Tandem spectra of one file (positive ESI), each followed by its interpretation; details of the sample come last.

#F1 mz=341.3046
strong (>30%): 57.0708 [C4H9+] 71.0863 [C5H11+] 85.1018 [C6H13+] 95.0861 [C7H11+]
medium (5-30%): 55.0551 [C4H7+] 57.0344 [C3H5O+] 67.0550 [C5H7+] 69.0707 [C5H9+] 72.0897 81.0705 [C6H9+] 83.0862 [C6H11+] 89.0603 97.1017 [C7H13+] 103.0758 [C5H11O2+] 109.1016 [C8H13+] 111.1172 [C8H15+] 123.1171 [C9H15+] 341.3049 [C21H41O3+ (precursor)]
weak (<5%): 58.0741
Annotation: Lipid MG 18:0 (C21H42O4, [M+H-H2O]+); chains and positions are not fixed. (p = 0.92). It comes off at 1062 s.

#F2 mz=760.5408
strong (>30%): 227.2006 [C14H27O2+] 236.1492 [C10H22NO5+]
medium (5-30%): 59.0500 [C3H7O+] 103.0759 [C5H11O2+] 135.0110 144.1020 228.2040 480.3679 498.3791
weak (<5%): 95.0862 [C7H11+] 237.1525 499.3823
Annotation: The ion is C37H78NO14+. Class: Fatty Acyls. (p = 0.97). It comes off at 1062 s.

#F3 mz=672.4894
strong (>30%): 227.2005 [C14H27O2+]
medium (5-30%): 59.0500 [C3H7O+] 103.0758 [C5H11O2+] 228.2038
Annotation: Ion C33H70NO12+, likely [M+NH4]+ of C33H66O12; structure open. (p = 0.99). It comes off at 1062 s.
Structure candidates for C33H66O12 [M+NH4]+, most likely first: 61% CCCCCCCCCCCC(=O)OCCOCCOCCOCCOCCOCCOCCOCCOCCOCCOC; 39% other

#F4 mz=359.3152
strong (>30%): 57.0708 [C4H9+] 71.0863 [C5H11+] 81.0705 [C6H9+] 85.1018 [C6H13+] 95.0861 [C7H11+] 104.0711 109.1016 [C8H13+] 122.0815 342.3004
medium (5-30%): 55.0551 [C4H7+] 56.0504 57.0344 [C3H5O+] 67.0550 [C5H7+] 69.0707 [C5H9+] 83.0862 [C6H11+] 86.0607 96.0895 97.1017 [C7H13+] 111.1172 [C8H15+] 123.1171 [C9H15+] 341.3048 [C21H41O3+ (loss of H2O)] 343.3038
Annotation: [M+H]+ of MG 18:0, C21H42O4; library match, given at the level the spectrum supports. It comes off at 1067 s.

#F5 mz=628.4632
strong (>30%): 227.2005 [C14H27O2+]
medium (5-30%): 59.0500 [C3H7O+] 103.0758 [C5H11O2+] 228.2038
Annotation: Ion C31H66NO11+, likely [M+NH4]+ of C31H62O11; structure open. (p = 0.97). It comes off at 1068 s.
Structure candidates for C31H62O11 [M+NH4]+, most likely first: 58% CCCCCCCCCCCC(=O)OCCOCCOCCOCCOCCOCCOCCOCCOCCOC; 42% other

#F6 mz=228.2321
strong (>30%): 228.2322 [C14H30NO+ (precursor)]
weak (<5%): 57.0707 [C4H9+] 71.0863 [C5H11+] 72.0450 [C3H6NO+] 81.0705 [C6H9+] 83.0861 [C6H11+] 85.1019 [C6H13+] 95.0860 [C7H11+] 102.0918 [C5H12NO+] 109.1016 [C8H13+] 116.1074 [C6H14NO+] 130.1229 [C7H16NO+ (loss of C7H14)]
Annotation: Ion C14H30NO+, likely [M+H]+ of C14H29NO; structure open. (p = 0.85). It comes off at 1076 s.
Structure candidates for C14H29NO [M+H]+, most likely first: 11% N-dodecylacetamide, CCCCCCCCCCCCNC(C)=O; 3% Tetradecanamide, CCCCCCCCCCCCCC(N)=O; 86% other

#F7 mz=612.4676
strong (>30%): 227.2006 [C14H27O2+]
medium (5-30%): 59.0500 [C3H7O+] 103.0759 [C5H11O2+] 228.2040
Annotation: Ion C31H66NO10+, likely [M+NH4]+ of C31H62O10; structure open. (p = 0.99). It comes off at 1079 s.
Structure candidates for C31H62O10 [M+NH4]+, most likely first: 48% CCCCCCCCCCCC(=O)OCCOCCOCCOCCOCCOCCOCCOCCOC(C)C; 52% other

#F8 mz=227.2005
strong (>30%): 227.2006 [C14H27O2+ (precursor)]
medium (5-30%): 57.0708 [C4H9+] 71.0863 [C5H11+] 95.0861 [C7H11+]
weak (<5%): 55.0551 [C4H7+] 58.0742 67.0550 [C5H7+] 69.0707 [C5H9+] 73.0291 [C3H5O2+] 81.0706 [C6H9+] 83.0862 [C6H11+] 85.1018 [C6H13+] 96.0893 97.1017 [C7H13+] 109.1016 [C8H13+] 123.1173 [C9H15+] 175.1488 [C13H19+ (loss of CH8O2)]
Annotation: The ion is C14H27O2+. Possibly formed in the source. (p = 1.00). It comes off at 1088 s.

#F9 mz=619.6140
strong (>30%): 57.0708 [C4H9+] 69.0707 [C5H9+] 71.0863 [C5H11+] 81.0705 [C6H9+] 83.0862 [C6H11+] 95.0861 [C7H11+] 97.1017 [C7H13+] 100.0762 [C5H10NO+] 109.1016 [C8H13+] 111.1172 [C8H15+] 114.0917 [C6H12NO+] 121.1015 [C9H13+] 135.1170 [C10H15+] 149.1326 [C11H17+]
medium (5-30%): 85.1018 [C6H13+] 97.0654 [C6H9O+] 107.0860 [C8H11+] 111.0809 [C7H11O+] 123.1171 [C9H15+] 125.0964 [C8H13O+] 275.2733 [C20H35+] 310.3101 [C20H40NO+]
Annotation: The ion is C40H79N2O2+. (p = 0.95). It comes off at 1095 s.

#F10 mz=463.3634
strong (>30%): 57.0344 [C3H5O+] 57.0708 [C4H9+] 69.0343 [C4H5O+] 71.0863 [C5H11+] 75.0448 [C3H7O2+] 85.1019 [C6H13+] 97.0290 [C5H5O2+]
medium (5-30%): 59.0500 [C3H7O+] 69.0707 [C5H9+] 73.0292 [C3H5O2+] 83.0862 [C6H11+] 87.0447 [C4H7O2+] 88.0763 89.0240 [C3H5O3+] 93.0553 [C3H9O3+] 101.0602 [C5H9O2+] 103.0395 [C4H7O3+] 115.0394 [C5H7O3+] 133.0498 [C5H9O4+] 145.0496 [C6H9O4+] 153.0548 [C8H9O3+] 171.0654 [C8H11O4+]
Annotation: The ion is C25H51O7+. (p = 0.95). It comes off at 1098 s.

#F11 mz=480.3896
strong (>30%): 71.0863 [C5H11+] 97.0290 [C5H5O2+] 227.2007 [C14H27O2+]
medium (5-30%): 57.0344 [C3H5O+] 57.0708 [C4H9+] 59.0500 [C3H7O+] 69.0343 [C4H5O+] 73.0292 [C3H5O2+] 75.0448 [C3H7O2+] 85.1019 [C6H13+] 87.0447 [C4H7O2+] 89.0604 103.0759 [C5H11O2+] 115.0394 [C5H7O3+] 153.0547 [C8H9O3+] 228.2040
weak (<5%): 83.0863 [C6H11+] 103.0394 [C4H7O3+] 171.0652 [C8H11O4+]
Annotation: Ion C25H54NO7+, likely [M+NH4]+ of C25H50O7; structure open. (p = 0.94). It comes off at 1102 s.
Structure candidates for C25H50O7 [M+NH4]+, most likely first: 19% sacrotride A, CCCCCCC(C)CCCCCCCCCOCC(O)COC1C(O)C(O)C(O)C1O; 81% other

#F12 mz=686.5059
strong (>30%): 100.0762 255.2318 [C16H31O2+]
medium (5-30%): 72.0452 89.0604 [C4H9O2+] 133.0861 195.0840 256.2351
weak (<5%): 101.0795
Annotation: The ion is C34H72NO12+. (p = 0.99). It comes off at 1113 s.

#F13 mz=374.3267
strong (>30%): 104.0711 [C4H10NO2+] 122.0815 [C4H12NO3+] 356.3156 [C21H42NO3+ (loss of H2O)]
medium (5-30%): 56.0504 57.0344 86.0607 [C4H8NO+] 357.3191
weak (<5%): 105.0744
Annotation: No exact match. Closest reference: Thr-C17:0, CCCCCCCCCCCCCCCCC(=O)NC(C(=O)O)C(C)O ([M+H]+ 372.3108), shifted by +2.0157 (+H2). Ion C21H44NO4+, neutral C21H43NO4. Likely change: two more hydrogens (a reduced form). The formula is firmer than the structure. It comes off at 1131 s.

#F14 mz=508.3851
strong (>30%): 171.1380 [C10H19O2+]
medium (5-30%): 172.1413 255.2318 [C16H31O2+]
Annotation: Ion C26H54NO8+, likely [M+NH4]+ of C26H50O8; structure open. (p = 0.94). It comes off at 1135 s.
Structure candidates for C26H50O8 [M+NH4]+, most likely first: 46% CCCCC(CC)C(=O)OCCOCCOCCOCCOCCOC(=O)C(CC)CCCC; 3% CCCCCCCC(=O)OCCOCCOCCOCCOCCOC(=O)C(CC)CCCC; 51% other

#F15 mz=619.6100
strong (>30%): 95.0861 [C7H11+] 97.1017 [C7H13+] 135.1169 [C10H15+] 275.2733 [C20H35+] 293.2836 [C20H37O+] 310.3102 [C20H40NO+]
medium (5-30%): 97.0653 [C6H9O+] 100.0762 [C5H10NO+] 107.0859 [C8H11+] 109.1016 [C8H13+] 111.0808 [C7H11O+] 111.1172 [C8H15+] 114.0917 [C6H12NO+] 121.1014 [C9H13+] 123.1171 [C9H15+] 125.0963 [C8H13O+] 125.1327 [C9H17+] 128.1072 [C7H14NO+] 142.1227 [C8H16NO+] 149.1325 [C11H17+] 163.1481 [C12H19+] 311.3135
Annotation: The ion is C40H79N2O2+. (p = 0.93). It comes off at 1136 s.

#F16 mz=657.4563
strong (>30%): 113.0601 [C6H9O2+] 657.4544 [C34H66NaO10+ (precursor)]
weak (<5%): 59.0500 [C3H7O+] 69.0343 [C4H5O+] 71.0863 [C5H11+] 85.1018 [C6H13+] 114.0633 247.2049 [C15H28NaO+] 457.2768 [C22H42NaO8+] 513.3395 [C26H50NaO8+]
Annotation: Ion C34H66NaO10+, likely [M+Na]+ of C34H66O10; structure open. This ion alone may not settle the call. (p = 0.92). It comes off at 1144 s.

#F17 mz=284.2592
strong (>30%): 57.0708 [C4H9+] 71.0863 [C5H11+] 85.1019 [C6H13+] 88.0764 [C4H10NO+] 89.0604 102.0555 [C4H8NO2+] 284.2588 [C17H34NO2+ (precursor)]
medium (5-30%): 56.0504 [C3H6N+] 69.0707 [C5H9+] 74.0608 [C3H8NO+] 74.0972 [C4H12N+] 83.0863 [C6H11+] 97.1018 [C7H13+] 133.0860 242.2475 [C15H32NO+ (loss of C2H2O)] 256.2637 [C16H34NO+ (loss of CO)] 257.2675 282.2215
weak (<5%): 95.0861 [C7H11+] 103.0589 109.1017 [C8H13+]
Annotation: The ion is C17H34NO2+. (p = 1.00). It comes off at 1163 s.

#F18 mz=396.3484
strong (>30%): 90.0556 [C3H8NO2+]
medium (5-30%): 132.1021 [C6H14NO2+]
Annotation: Ion C24H46NO3+, likely [M+H]+ of C24H45NO3; structure open. (p = 0.97). It comes off at 1170 s.

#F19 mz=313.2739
strong (>30%): 57.0344 [C3H5O+] 57.0708 [C4H9+] 71.0863 [C5H11+] 81.0706 [C6H9+] 85.1018 [C6H13+] 95.0862 [C7H11+]
medium (5-30%): 55.0551 [C4H7+] 58.0741 67.0550 [C5H7+] 69.0707 [C5H9+] 72.0896 83.0862 [C6H11+] 89.0603 97.1018 [C7H13+] 103.0759 [C5H11O2+] 109.1016 [C8H13+] 123.1172 [C9H15+] 257.2474 [C16H33O2+ (loss of C3H4O)] 313.2736 [C19H37O3+ (precursor)]
weak (<5%): 86.1052 96.0895
Annotation: The ion is C19H37O3+. (p = 1.00). It comes off at 1177 s.

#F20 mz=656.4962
strong (>30%): 255.2318 [C16H31O2+]
medium (5-30%): 59.0500 [C3H7O+] 103.0759 [C5H11O2+] 256.2351
Annotation: Ion C33H70NO11+, likely [M+NH4]+ of C33H66O11; structure open. (p = 0.99). It comes off at 1185 s.
Structure candidates for C33H66O11 [M+NH4]+, most likely first: 21% CCCCCCCCCCCCCC(=O)OCCOCCOCCOCCOCCOCCOCCOCCOCCOC (in silico); 79% other

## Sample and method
Source: Theonella swinhoei
Acquired on: Q Exactive
Sample: strain: yellow chemotype
Data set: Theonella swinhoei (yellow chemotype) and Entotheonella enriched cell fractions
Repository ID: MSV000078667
